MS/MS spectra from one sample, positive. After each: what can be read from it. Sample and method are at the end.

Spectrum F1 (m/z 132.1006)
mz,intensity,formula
132.1011,100,C6H14NO2+ (precursor)
91.0529,7,
86.0956,28,C5H12N+ loss of CH2O2
Result: Ion C6H14NO2+, likely [M+H]+ of C6H13NO2; structure open. It comes off at 4.4 min.
Chance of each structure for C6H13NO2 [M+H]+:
  Leucine, CC(C)CC(N)C(=O)O 0.09
  Isoleucine, CCC(C)C(N)C(=O)O 0.05
  Norleucine, CCCCC(N)C(=O)O 0.04
  other 0.82

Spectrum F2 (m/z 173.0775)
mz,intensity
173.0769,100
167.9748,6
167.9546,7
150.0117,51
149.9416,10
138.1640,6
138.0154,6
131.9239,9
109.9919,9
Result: No annotation. It comes off at 5.2 min.

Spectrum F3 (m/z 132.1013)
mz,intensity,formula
132.1010,100,C6H14NO2+ (precursor)
113.9617,5,
106.0143,10,
86.0971,35,C5H12N+ loss of CH2O2
Result: Ion C6H14NO2+, likely [M+H]+ of C6H13NO2; structure open. It comes off at 8.0 min.
Chance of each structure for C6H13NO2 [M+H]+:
  Isoleucine, CCC(C)C(N)C(=O)O 0.26
  Leucine, CC(C)CC(N)C(=O)O 0.05
  other 0.69

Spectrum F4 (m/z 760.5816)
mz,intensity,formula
760.5828,32,C42H83NO8P+ (precursor)
758.5490,5,
757.5596,7,
744.7480,3,
716.6639,3,
664.9193,3,
569.0427,4,
542.9077,3,
503.2576,3,
498.2704,3,
486.2688,3,
480.2623,6,
451.2701,3,
379.1517,3,
376.1342,3,
355.2639,3,
341.2817,3,
338.0078,4,
309.2556,3,
307.2810,3,
295.0578,3,
283.2873,4,
259.0330,3,
258.9395,3,
223.0912,3,
215.0280,4,
185.0745,7,
184.0732,100,C5H15NO4P+
166.0618,2,
155.1023,4,
126.0204,8,
124.9987,9,C2H6O4P+
124.0845,3,
120.0810,2,
104.1064,3,
87.1019,2,
Result: Level 3: PC 34:1 | C42H82NO8P | [M+H]+. It comes off at 10.4 min.

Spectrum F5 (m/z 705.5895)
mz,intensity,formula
705.5873,26,C39H82N2O6P+ (precursor)
703.5894,4,
703.5272,3,
577.5454,3,
563.5028,6,
524.4780,2,
422.1939,2,
421.2306,2,
401.3047,2,
386.7118,3,
316.2827,3,
310.3051,3,
285.2359,3,
267.2831,2,
235.0272,2,
185.0740,5,
184.8135,2,
184.0724,100,C5H15NO4P+
173.1021,3,
153.1271,2,
124.9959,3,
115.0763,4,
Result: SM 34:0;O2, C39H81N2O6P, [M+H]+; sphingomyelin by its class-specific fragments. It comes off at 10.7 min.

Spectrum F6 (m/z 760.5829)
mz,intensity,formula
760.5807,23,
758.5764,3,
295.7630,2,
185.0749,8,
184.0732,100,C5H15NO4P+
124.9979,5,
Result: Level 3: PC 34:1 | C42H82NO8P | [M+H]+. Sum composition; the individual chains are not resolved. It comes off at 11.0 min.

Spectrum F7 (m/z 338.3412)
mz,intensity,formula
338.3412,100,C22H44NO+ (precursor)
322.3182,2,
321.3147,13,C22H41O+ loss of NH3
304.3048,2,
303.3071,4,
282.2804,1,C18H36NO+ loss of C4H8
279.2602,1,
269.2730,1,
254.2486,2,C16H32NO+ loss of C6H12
212.2011,2,C13H26NO+ loss of C9H18
198.1838,1,C12H24NO+ loss of C10H20
191.1761,1,
170.1538,2,C10H20NO+ loss of C12H24
163.1445,2,
149.1288,2,
142.1213,1,C8H16NO+ loss of C14H28
139.1081,1,
128.1078,3,C7H14NO+
125.1323,2,C9H17+
125.0969,2,C8H13O+
123.1162,2,C9H15+
121.1017,1,C9H13+
114.0912,2,C6H12NO+
111.1173,3,C8H15+
111.0787,2,
109.1005,3,C8H13+
100.0755,3,C5H10NO+
99.1182,1,
97.1012,5,C7H13+
97.0630,1,
95.0869,1,
93.0722,1,
86.0610,2,C4H8NO+
85.1003,2,C6H13+
84.0802,1,C5H10N+
83.0852,3,C6H11+
Result: Ion C22H44NO+, likely [M+H]+ of C22H43NO; structure open. Class: Fatty Acyls. It comes off at 11.5 min.

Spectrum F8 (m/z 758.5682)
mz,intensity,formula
758.5668,37,C42H81NO8P+ (precursor)
185.0770,5,
184.0725,100,C5H15NO4P+
125.0011,4,
Result: [M+H]+ of PC 34:2, C42H80NO8P (rule-based lipid annotation). Only the total of carbons and double bonds is known. It comes off at 11.6 min.

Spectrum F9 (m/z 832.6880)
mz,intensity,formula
832.6833,11,C47H94NO10+ (precursor)
830.9552,4,
810.6718,5,
696.7208,4,
685.4165,3,
672.6315,4,C44H82NO3+ loss of C3H12O7
671.7154,3,
671.6344,16,C45H83O3+ loss of C2H11NO7
670.6366,100,C41H84NO5+ loss of C6H10O5
670.5707,6,
653.6293,19,
652.6273,46,C41H82NO4+ loss of C6H12O6
635.6197,11,
634.6154,12,C41H80NO3+ loss of C6H14O7
616.5997,3,
529.0687,3,
410.3620,3,
402.1779,3,
385.2788,8,
348.2617,3,
338.2673,5,
337.2667,11,
301.2911,5,
300.2915,4,
282.2775,25,C18H36NO+
265.2509,3,
264.2601,11,
184.0733,26,
175.0614,4,
173.0811,15,C8H13O4+
166.0681,3,
165.1142,5,
155.0127,4,
135.1152,4,
93.0681,3,
90.0635,6,
Result: Ion C47H94NO10+, likely [M+H]+ of C47H93NO10; structure open. Class: Sphingolipids. It comes off at 11.8 min.

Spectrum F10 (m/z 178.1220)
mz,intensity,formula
178.1219,100,C11H16NO+ (precursor)
151.1230,2,
121.0635,1,C8H9O+ loss of C3H7N
120.0543,3,
119.0485,10,C8H7O+ loss of C3H9N
91.0499,2,
Result: The ion is C11H16NO+. It comes off at 14.6 min.

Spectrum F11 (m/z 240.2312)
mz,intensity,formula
240.2323,100,C15H30NO+ (precursor)
231.8923,4,
221.0723,3,
199.2239,6,
198.2215,20,C13H28N+ loss of C2H2O
180.8706,5,
172.9807,5,
152.1855,8,
143.1065,7,
111.1177,20,C8H15+ loss of C7H15NO
97.8601,4,
97.1004,16,C7H13+ loss of C8H17NO
90.9726,5,
83.0833,6,
Result: The ion is C15H30NO+. It comes off at 14.7 min.

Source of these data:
Instrument: maXis
Sample metadata: run type: blank
Title: CalTech murine model autism study
